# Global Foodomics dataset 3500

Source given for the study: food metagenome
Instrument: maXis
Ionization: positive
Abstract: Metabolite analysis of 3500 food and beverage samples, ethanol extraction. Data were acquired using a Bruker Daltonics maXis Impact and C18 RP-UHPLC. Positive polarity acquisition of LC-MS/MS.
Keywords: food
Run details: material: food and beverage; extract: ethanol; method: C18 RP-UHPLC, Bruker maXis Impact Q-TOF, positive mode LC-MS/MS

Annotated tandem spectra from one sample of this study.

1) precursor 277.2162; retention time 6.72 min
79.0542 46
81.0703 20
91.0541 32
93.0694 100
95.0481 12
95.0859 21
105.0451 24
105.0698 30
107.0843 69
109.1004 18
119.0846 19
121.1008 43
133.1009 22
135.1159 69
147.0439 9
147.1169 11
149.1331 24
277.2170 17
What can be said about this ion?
Composition C18H29O2+; not identified further. Estimated probability 1.00.
Peaks:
277.2170: C18H29O2+ (precursor)
149.1331: C11H17+ (C7H12O2 lost)
147.1169: C11H15+ (C7H14O2 lost)
135.1159: C10H15+ (C8H14O2 lost)
133.1009: C10H13+ (C8H16O2 lost)
121.1008: C9H13+ (C9H16O2 lost)
119.0846: C9H11+ (C9H18O2 lost)
109.1004: C8H13+ (C10H16O2 lost)
107.0843: C8H11+ (C10H18O2 lost)
105.0698: C8H9+ (C10H20O2 lost)
95.0859: C7H11+ (C11H18O2 lost)
95.0481: C6H7O+ (C12H22O lost)
93.0694: C7H9+ (C11H20O2 lost)
91.0541: C7H7+ (C11H22O2 lost)
81.0703: C6H9+ (C12H20O2 lost)
79.0542: C6H7+ (C12H22O2 lost)

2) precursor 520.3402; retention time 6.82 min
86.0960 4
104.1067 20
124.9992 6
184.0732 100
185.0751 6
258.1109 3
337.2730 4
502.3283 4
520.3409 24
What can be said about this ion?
Fragments are those of a lysophosphatidylcholine. Mass fits LPC 18:2, C26H50NO7P, as [M+H]+. The chain is known only by its carbons and double bonds.
Peaks:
520.3409: C26H51NO7P+ (precursor)
502.3283: C26H49NO6P+ (H2O lost)
184.0732: C5H15NO4P+
124.9992: C2H6O4P+
104.1067: C5H14NO+

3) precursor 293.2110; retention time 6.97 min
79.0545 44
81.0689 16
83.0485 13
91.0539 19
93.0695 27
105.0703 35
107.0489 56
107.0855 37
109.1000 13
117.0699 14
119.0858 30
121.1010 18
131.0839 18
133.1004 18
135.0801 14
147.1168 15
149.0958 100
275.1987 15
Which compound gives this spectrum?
C18H29O3+; most likely C18H28O3 as [M+H]+. No structure assigned. Estimated probability 0.75.
Peaks:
275.1987: C18H27O2+ (H2O lost)
149.0958: C10H13O+ (C8H16O2 lost)
147.1168: C11H15+ (C7H14O3 lost)
135.0801: C9H11O+ (C9H18O2 lost)
133.1004: C10H13+ (C8H16O3 lost)
121.1010: C9H13+ (C9H16O3 lost)
119.0858: C9H11+ (C9H18O3 lost)
117.0699: C9H9+ (C9H20O3 lost)
109.1000: C8H13+ (C10H16O3 lost)
107.0855: C8H11+ (C10H18O3 lost)
107.0489: C7H7O+ (C11H22O2 lost)
105.0703: C8H9+ (C10H20O3 lost)
93.0695: C7H9+
91.0539: C7H7+
83.0485: C5H7O+
81.0689: C6H9+
79.0545: C6H7+

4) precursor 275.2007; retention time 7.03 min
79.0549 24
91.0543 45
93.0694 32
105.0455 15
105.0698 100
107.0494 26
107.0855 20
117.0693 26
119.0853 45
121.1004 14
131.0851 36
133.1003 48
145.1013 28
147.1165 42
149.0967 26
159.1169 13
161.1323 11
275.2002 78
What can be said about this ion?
Composition C18H27O2+; not identified further. Estimated probability 1.00. May be an in-source fragment of 3.
Peaks:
275.2002: C18H27O2+ (precursor)
161.1323: C12H17+ (C6H10O2 lost)
159.1169: C12H15+ (C6H12O2 lost)
147.1165: C11H15+ (C7H12O2 lost)
145.1013: C11H13+ (C7H14O2 lost)
133.1003: C10H13+ (C8H14O2 lost)
131.0851: C10H11+ (C8H16O2 lost)
121.1004: C9H13+ (C9H14O2 lost)
119.0853: C9H11+ (C9H16O2 lost)
117.0693: C9H9+ (C9H18O2 lost)
107.0855: C8H11+ (C10H16O2 lost)
107.0494: C7H7O+ (C11H20O lost)
105.0698: C8H9+ (C10H18O2 lost)
93.0694: C7H9+ (C11H18O2 lost)
91.0543: C7H7+ (C11H20O2 lost)
79.0549: C6H7+ (C12H20O2 lost)

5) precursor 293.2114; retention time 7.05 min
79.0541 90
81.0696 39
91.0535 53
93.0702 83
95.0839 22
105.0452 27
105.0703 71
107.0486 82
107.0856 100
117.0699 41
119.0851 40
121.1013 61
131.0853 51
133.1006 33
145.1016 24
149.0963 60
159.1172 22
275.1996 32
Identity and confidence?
C18H29O3+; most likely C18H28O3 as [M+H]+. No structure assigned. Estimated probability 0.74.
Peaks:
275.1996: C18H27O2+ (H2O lost)
159.1172: C12H15+ (C6H14O3 lost)
149.0963: C10H13O+ (C8H16O2 lost)
145.1016: C11H13+ (C7H16O3 lost)
133.1006: C10H13+ (C8H16O3 lost)
131.0853: C10H11+ (C8H18O3 lost)
121.1013: C9H13+ (C9H16O3 lost)
119.0851: C9H11+ (C9H18O3 lost)
117.0699: C9H9+ (C9H20O3 lost)
107.0856: C8H11+ (C10H18O3 lost)
107.0486: C7H7O+ (C11H22O2 lost)
105.0703: C8H9+ (C10H20O3 lost)
93.0702: C7H9+
91.0535: C7H7+
81.0696: C6H9+
79.0541: C6H7+

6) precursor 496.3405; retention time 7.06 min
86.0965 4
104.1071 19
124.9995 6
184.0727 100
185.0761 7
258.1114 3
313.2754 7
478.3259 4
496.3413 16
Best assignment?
Lipid: LPC 16:0 (C24H50NO7P, [M+H]+). Branching and the place of the chain on the backbone are not determined.
Peaks:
496.3413: C24H51NO7P+ (precursor)
184.0727: C5H15NO4P+
124.9995: C2H6O4P+
104.1071: C5H14NO+

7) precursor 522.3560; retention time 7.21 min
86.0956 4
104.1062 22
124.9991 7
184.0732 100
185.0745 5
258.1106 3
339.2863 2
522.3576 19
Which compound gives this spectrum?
LPC 18:1, C26H52NO7P, [M+H]+; lysophosphatidylcholine by its class-specific fragments. Double-bond position and branching are not determined.
Peaks:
522.3576: C26H53NO7P+ (precursor)
184.0732: C5H15NO4P+
124.9991: C2H6O4P+
104.1062: C5H14NO+
86.0956: C5H12N+

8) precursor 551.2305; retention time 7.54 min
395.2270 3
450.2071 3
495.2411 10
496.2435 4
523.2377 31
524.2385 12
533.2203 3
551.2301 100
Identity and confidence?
Unknown.

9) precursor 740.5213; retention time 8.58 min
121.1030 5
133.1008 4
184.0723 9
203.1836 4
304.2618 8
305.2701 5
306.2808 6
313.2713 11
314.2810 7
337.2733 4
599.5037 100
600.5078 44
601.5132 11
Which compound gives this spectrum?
Composition C41H75NO8P+; not identified further. Likely class: Glycerophospholipids. Estimated probability 1.00.
Peaks:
599.5037: C39H67O4+ (C2H8NO4P lost)
337.2733: C21H37O3+
304.2618: C20H34NO+
184.0723: C5H15NO4P+
133.1008: C10H13+

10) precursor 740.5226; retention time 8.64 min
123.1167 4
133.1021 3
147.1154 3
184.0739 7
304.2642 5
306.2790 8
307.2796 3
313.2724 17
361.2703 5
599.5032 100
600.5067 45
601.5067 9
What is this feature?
Composition C41H75NO8P+; not identified further. Likely class: Glycerophospholipids. Estimated probability 1.00.
Peaks:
599.5032: C39H67O4+ (C2H8NO4P lost)
313.2724: C19H37O3+
306.2790: C20H36NO+

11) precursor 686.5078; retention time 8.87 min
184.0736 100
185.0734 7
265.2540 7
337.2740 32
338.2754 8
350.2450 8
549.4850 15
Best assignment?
Composition C38H73NO7P+; not identified further. Likely class: Glycerophospholipids. Estimated probability 0.97.
Peaks:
549.4850: C35H65O4+ (C3H8NO3P lost)
350.2450: C17H37NO4P+
337.2740: C21H37O3+
184.0736: C5H15NO4P+

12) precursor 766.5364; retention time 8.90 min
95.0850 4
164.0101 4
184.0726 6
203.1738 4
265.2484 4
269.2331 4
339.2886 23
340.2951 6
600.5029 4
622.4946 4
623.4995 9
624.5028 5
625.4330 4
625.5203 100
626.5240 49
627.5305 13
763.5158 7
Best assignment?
Composition C43H77NO8P+; not identified further. Likely class: Glycerophospholipids. Estimated probability 0.99.
Peaks:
627.5305: C41H71O4+ (C2H6NO4P lost)
625.5203: C41H69O4+ (C2H8NO4P lost)
339.2886: C21H39O3+
184.0726: C5H15NO4P+
95.0850: C7H11+

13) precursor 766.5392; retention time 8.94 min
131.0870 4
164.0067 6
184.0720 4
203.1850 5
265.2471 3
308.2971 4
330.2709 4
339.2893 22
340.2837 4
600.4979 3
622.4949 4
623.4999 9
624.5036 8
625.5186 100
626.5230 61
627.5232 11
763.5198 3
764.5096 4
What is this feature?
phosphatidylethanolamine; PE 38:5; C43H76NO8P; [M+H]+.
Peaks:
626.5230: C37H73NO4P+ (C6H4O4 lost)
625.5186: C41H69O4+ (C2H8NO4P lost)
339.2893: C21H39O3+

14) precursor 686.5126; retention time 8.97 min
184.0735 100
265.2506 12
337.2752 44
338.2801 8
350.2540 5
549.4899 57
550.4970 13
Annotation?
Lipid: PC O-30:3 (C38H72NO7P, [M+H]+). Sum composition; the individual chains are not resolved.
Peaks:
550.4970: C31H69NO4P+ (C7H4O3 lost)
337.2752: C24H35N+•
184.0735: C5H15NO4P+

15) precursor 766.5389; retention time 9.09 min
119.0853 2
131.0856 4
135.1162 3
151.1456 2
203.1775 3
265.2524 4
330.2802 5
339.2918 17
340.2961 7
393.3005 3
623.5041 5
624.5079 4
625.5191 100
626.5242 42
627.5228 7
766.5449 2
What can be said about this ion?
PE 38:5, C43H76NO8P, [M+H]+; phosphatidylethanolamine by its class-specific fragments.
Peaks:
766.5449: C43H77NO8P+ (precursor)
625.5191: C41H69O4+ (C2H8NO4P lost)
623.5041: C41H67O4+ (C2H10NO4P lost)
339.2918: C24H37N+•
265.2524: C18H33O+

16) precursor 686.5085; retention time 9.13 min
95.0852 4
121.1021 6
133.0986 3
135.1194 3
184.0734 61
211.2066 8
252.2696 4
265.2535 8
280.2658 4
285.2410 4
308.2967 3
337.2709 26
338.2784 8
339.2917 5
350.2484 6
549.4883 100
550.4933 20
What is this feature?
ether phosphatidylcholine; PC O-30:3; C38H72NO7P; [M+H]+. Only the total of carbons and double bonds is known.
Peaks:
549.4883: C35H65O4+ (C3H8NO3P lost)
350.2484: C24H32NO+
184.0734: C5H15NO4P+

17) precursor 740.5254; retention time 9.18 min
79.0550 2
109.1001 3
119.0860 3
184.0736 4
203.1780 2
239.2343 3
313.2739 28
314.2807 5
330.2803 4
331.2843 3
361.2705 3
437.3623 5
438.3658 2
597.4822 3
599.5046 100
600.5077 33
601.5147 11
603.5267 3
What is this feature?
Lipid: PE 36:4 (C41H74NO8P, [M+H]+).
Peaks:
599.5046: C39H67O4+ (C2H8NO4P lost)
437.3623: C27H49O4+
313.2739: C19H37O3+

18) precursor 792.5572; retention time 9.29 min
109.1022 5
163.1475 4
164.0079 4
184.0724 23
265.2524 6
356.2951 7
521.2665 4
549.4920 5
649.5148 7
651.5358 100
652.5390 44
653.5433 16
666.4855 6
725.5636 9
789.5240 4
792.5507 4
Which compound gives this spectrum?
Composition C45H79NO8P+; not identified further. Likely class: Glycerophospholipids. Estimated probability 1.00.
Peaks:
792.5507: C45H79NO8P+ (precursor)
666.4855: C38H69NO6P+ (C7H10O2 lost)
651.5358: C43H71O4+ (C2H8NO4P lost)
521.2665: C28H42O7P+
356.2951: C24H38NO+
265.2524: C18H33O+
184.0724: C5H15NO4P+
163.1475: C12H19+

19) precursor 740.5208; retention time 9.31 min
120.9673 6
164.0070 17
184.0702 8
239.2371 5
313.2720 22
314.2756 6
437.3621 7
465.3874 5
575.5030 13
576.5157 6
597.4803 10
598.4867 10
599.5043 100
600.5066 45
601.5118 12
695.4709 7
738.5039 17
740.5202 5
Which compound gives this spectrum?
Composition C41H75NO8P+; not identified further. Estimated probability 0.99.
Peaks:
740.5202: C41H75NO8P+ (precursor)
599.5043: C39H67O4+ (C2H8NO4P lost)
575.5030: C37H67O4+ (C4H8NO4P lost)
437.3621: C27H49O4+
313.2720: C19H37O3+
239.2371: C16H31O+
120.9673: C2H2O4P+

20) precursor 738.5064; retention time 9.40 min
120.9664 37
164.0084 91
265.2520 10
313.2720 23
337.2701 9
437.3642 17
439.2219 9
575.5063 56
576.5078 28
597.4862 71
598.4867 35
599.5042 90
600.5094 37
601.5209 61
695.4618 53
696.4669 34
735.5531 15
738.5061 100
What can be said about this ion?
Composition C39H74NNaO8P+; not identified further. Estimated probability 0.98.
Peaks:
738.5061: C39H74NNaO8P+ (precursor)
695.4618: C37H69NaO8P+ (C2H5N lost)
439.2219: C21H37NaO6P+
337.2701: C19H38NaO3+
313.2720: C19H37O3+
265.2520: C18H33O+
164.0084: C2H8NNaO4P+
